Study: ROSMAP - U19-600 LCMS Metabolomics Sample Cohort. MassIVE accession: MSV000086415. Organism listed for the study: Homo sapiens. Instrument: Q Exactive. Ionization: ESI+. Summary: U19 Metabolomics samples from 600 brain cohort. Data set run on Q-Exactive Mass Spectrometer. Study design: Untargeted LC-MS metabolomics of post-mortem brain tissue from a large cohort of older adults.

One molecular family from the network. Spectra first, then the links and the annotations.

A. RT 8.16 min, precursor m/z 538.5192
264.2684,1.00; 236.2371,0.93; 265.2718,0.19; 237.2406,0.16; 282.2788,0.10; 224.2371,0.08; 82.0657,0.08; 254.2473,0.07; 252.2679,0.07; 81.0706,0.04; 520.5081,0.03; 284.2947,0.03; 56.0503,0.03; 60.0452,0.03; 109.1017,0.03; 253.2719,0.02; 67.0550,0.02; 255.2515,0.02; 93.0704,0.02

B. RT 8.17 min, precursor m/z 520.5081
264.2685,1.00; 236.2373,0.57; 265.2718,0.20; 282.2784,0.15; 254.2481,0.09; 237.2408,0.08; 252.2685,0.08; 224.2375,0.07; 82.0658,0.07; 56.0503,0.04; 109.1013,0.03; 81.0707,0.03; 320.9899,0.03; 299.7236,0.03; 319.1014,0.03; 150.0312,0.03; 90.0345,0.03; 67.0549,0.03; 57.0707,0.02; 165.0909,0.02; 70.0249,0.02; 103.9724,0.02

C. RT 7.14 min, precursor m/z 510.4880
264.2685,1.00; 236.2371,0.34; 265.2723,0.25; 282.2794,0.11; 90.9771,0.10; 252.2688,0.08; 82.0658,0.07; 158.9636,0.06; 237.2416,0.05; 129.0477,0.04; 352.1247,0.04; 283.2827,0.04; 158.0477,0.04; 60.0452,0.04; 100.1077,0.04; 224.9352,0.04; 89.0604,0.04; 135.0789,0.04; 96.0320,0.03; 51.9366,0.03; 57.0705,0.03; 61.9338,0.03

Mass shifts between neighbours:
A vs B: delta m/z 18.0111, +H2O
A vs C: delta m/z 28.0312, +C2H4

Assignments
B: Fragments are those of a ceramide. Mass fits Cer 34:1;O2, C34H67NO3, as [M+H-H2O]+.
A: Fragments are those of a ceramide. Mass fits Cer 34:1;O2, C34H67NO3, as [M+H]+. Sum composition; the individual chains are not resolved.
C: Cer 32:1;O2, C32H63NO3, [M+H]+; ceramide by its class-specific fragments. Sum composition; the individual chains are not resolved.
